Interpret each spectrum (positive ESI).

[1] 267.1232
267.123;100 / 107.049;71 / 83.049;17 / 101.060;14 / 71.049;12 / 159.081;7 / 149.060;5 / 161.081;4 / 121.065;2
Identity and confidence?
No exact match. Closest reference: Phomopsolid B, CC=C(C)C(=O)OC1C=CC(=O)OC1C=CC(O)C(C)O ([M+H-H2O]+ 279.1227), shifted by -12.0000 (-C). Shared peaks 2, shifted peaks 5. That gives C14H19O5+. The formula is firmer than the structure.
Peak formulas, by exact mass: 71.049 C4H7O+; 83.049 C5H7O+; 101.060 C5H9O2+; 107.049 C7H7O+; 121.065 C8H9O+; 149.060 C9H9O2+; 267.123 precursor

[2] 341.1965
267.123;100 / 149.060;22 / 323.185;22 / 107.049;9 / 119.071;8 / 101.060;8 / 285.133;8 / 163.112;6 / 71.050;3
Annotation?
Composition C18H29O6+; not identified further. Likely class: Benzene and substituted derivatives. Confidence 1.00.
Peak formulas, by exact mass: 101.060 C5H9O2+; 107.049 C7H7O+; 119.071 C5H11O3+; 149.060 C9H9O2+; 163.112 C11H15O+; 267.123 C14H19O5+; 285.133 C14H21O6+; 323.185 C18H27O5+

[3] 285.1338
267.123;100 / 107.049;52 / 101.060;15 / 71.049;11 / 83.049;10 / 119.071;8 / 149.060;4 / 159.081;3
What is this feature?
Composition C14H21O6+; not identified further. Likely class: Fatty Acyls. Confidence 0.99.
Peak formulas, by exact mass: 71.049 C4H7O+; 83.049 C5H7O+; 101.060 C5H9O2+; 107.049 C7H7O+; 119.071 C5H11O3+; 267.123 C14H19O5+

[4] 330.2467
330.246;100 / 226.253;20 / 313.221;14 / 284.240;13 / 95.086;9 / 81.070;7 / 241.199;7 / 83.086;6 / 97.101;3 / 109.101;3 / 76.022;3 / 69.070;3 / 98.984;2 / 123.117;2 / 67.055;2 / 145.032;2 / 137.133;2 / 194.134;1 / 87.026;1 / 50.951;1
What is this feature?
C18H36NO2S+; most likely C18H35NO2S as [M+H]+. No structure assigned. Likely class: Carboxylic acids and derivatives. Confidence 0.94.
Peak formulas, by exact mass: 67.055 C5H7+; 69.070 C5H9+; 76.022 C2H6NS+; 81.070 C6H9+; 83.086 C6H11+; 87.026 C4H7S+; 95.086 C7H11+; 97.101 C7H13+; 109.101 C8H13+; 123.117 C9H15+; 137.133 C10H17+; 145.032 C6H9O2S+; 226.253 C15H32N+; 241.199 C15H29S+; 284.240 C17H34NS+; 313.221 C18H33O2S+; 330.246 precursor
Ranked candidates for C18H35NO2S [M+H]+: CCCCCCCCCCCCCCC1NC(C(=O)O)CS1 (in silico) 0.21; something else 0.79

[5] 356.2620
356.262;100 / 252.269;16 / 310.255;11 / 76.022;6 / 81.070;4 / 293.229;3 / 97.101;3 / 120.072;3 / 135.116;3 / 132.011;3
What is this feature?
Best ion formula, uncertain: C20H38NO2S+. Confidence 0.76.
Peak formulas, by exact mass: 76.022 C2H6NS+; 81.070 C6H9+; 97.101 C7H13+; 132.011 C4H6NO2S+; 135.116 C10H15+; 252.269 C17H34N+; 293.229 C19H33S+; 310.255 C19H36NS+; 356.262 precursor

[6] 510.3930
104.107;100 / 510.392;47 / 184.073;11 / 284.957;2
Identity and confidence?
Composition C26H57NO6P+; not identified further. Likely class: Glycerophospholipids. Confidence 0.98.
Peak formulas, by exact mass: 104.107 C5H14NO+; 184.073 C5H15NO4P+; 510.392 precursor

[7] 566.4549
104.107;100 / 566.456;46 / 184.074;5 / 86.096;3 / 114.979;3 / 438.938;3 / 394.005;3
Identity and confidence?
Composition C30H65NO6P+; not identified further. Likely class: Glycerophospholipids. Confidence 0.99.
Peak formulas, by exact mass: 104.107 C5H14NO+; 184.074 C5H15NO4P+; 566.456 precursor

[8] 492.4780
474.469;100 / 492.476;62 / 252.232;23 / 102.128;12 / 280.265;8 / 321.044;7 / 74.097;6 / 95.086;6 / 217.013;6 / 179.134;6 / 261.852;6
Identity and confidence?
Best ion formula, uncertain: C32H62NO2+. Confidence 0.79.
Peak formulas, by exact mass: 74.097 C4H12N+; 95.086 C7H11+; 102.128 C6H16N+; 252.232 C16H30NO+; 474.469 C32H60NO+; 492.476 precursor

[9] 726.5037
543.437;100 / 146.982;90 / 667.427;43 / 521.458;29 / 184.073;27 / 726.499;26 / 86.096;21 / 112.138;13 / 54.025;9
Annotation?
Lipid PC 30:1 (C38H74NO8P, [M+Na]+); chains and positions are not fixed. Confidence 0.95.
Peak formulas, by exact mass: 86.096 C5H12N+; 146.982 C2H5NaO4P+; 521.458 C33H61O4+; 543.437 C33H60NaO4+; 726.499 precursor

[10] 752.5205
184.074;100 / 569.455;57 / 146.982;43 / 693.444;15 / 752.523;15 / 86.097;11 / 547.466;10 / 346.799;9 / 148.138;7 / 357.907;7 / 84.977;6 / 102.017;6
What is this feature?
Composition C40H76NNaO8P+; not identified further. Likely class: Glycerophospholipids. Confidence 0.98.
Peak formulas, by exact mass: 86.097 C5H12N+; 102.017 CH5NNaO3+; 146.982 C2H5NaO4P+; 693.444 C37H67NaO8P+; 752.523 precursor

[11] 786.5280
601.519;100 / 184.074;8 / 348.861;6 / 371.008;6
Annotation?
Composition C42H77NO10P+; not identified further. Likely class: Glycerophospholipids. Confidence 0.94.
Peak formulas, by exact mass: 184.074 C5H15NO4P+; 601.519 C39H69O4+

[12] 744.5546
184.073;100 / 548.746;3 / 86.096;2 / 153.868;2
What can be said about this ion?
C41H79NO8P+; most likely C41H78NO8P as [M+H]+. No structure assigned. Likely class: Glycerophospholipids. Confidence 0.95.
Peak formulas, by exact mass: 184.073 C5H15NO4P+

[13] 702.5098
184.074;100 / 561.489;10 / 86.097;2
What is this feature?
Composition C38H73NO8P+; not identified further. Likely class: Glycerophospholipids. Confidence 0.95.
Peak formulas, by exact mass: 184.074 C5H15NO4P+; 561.489 C36H65O4+

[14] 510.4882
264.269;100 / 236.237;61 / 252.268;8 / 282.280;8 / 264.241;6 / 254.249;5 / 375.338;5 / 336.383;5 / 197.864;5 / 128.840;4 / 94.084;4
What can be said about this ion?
[M+H]+ of Cer 32:1;O2, C32H63NO3 (rule-based lipid annotation).
Peak formulas, by exact mass: 236.237 C16H30N+; 252.268 C17H34N+; 254.249 C16H32NO+; 264.269 C18H34N+; 282.280 C18H36NO+

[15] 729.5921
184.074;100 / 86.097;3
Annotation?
Lipid SM 36:2;O2 (C41H81N2O6P, [M+H]+); chains and positions are not fixed. Confidence 0.97.
Peak formulas, by exact mass: 184.074 C5H15NO4P+

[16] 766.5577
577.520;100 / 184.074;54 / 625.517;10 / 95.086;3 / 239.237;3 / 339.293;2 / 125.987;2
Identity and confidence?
Composition C40H81NO10P+; not identified further. Likely class: Glycerophospholipids. Confidence 0.94.
Peak formulas, by exact mass: 184.074 C5H15NO4P+; 577.520 C37H69O4+; 625.517 C34H74O7P+

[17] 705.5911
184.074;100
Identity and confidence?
Lipid SM 34:0;O2 (C39H81N2O6P, [M+H]+); chains and positions are not fixed. Confidence 0.96.
Peak formulas, by exact mass: 184.074 C5H15NO4P+

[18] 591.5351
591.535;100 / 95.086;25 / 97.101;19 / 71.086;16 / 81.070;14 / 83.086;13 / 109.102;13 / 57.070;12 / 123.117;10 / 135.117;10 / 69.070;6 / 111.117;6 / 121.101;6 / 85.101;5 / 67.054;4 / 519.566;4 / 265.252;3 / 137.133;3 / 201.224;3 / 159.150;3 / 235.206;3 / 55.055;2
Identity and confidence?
Composition C38H71O4+; not identified further. Likely class: Glycerolipids. Confidence 1.00.
Peak formulas, by exact mass: 55.055 C4H7+; 57.070 C4H9+; 67.054 C5H7+; 69.070 C5H9+; 71.086 C5H11+; 81.070 C6H9+; 83.086 C6H11+; 85.101 C6H13+; 95.086 C7H11+; 97.101 C7H13+; 109.102 C8H13+; 111.117 C8H15+; 121.101 C9H13+; 123.117 C9H15+; 135.117 C10H15+; 137.133 C10H17+; 235.206 C16H27O+; 265.252 C18H33O+; 591.535 precursor

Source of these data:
Source: Homo sapiens
Mass spectrometer: Thermo Q Exactive Orbitrap
Study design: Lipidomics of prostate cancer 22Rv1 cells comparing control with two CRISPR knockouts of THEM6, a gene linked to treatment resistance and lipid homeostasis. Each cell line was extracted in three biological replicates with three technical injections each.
Sample: material: prostate cancer cells; extract: butanol-methanol 1:1; strain: 22Rv1; genotype: wild type control; chromatography: Reversed phase; Acquity CSH C18 (100 x 2.1mm, 1.7um)
Study: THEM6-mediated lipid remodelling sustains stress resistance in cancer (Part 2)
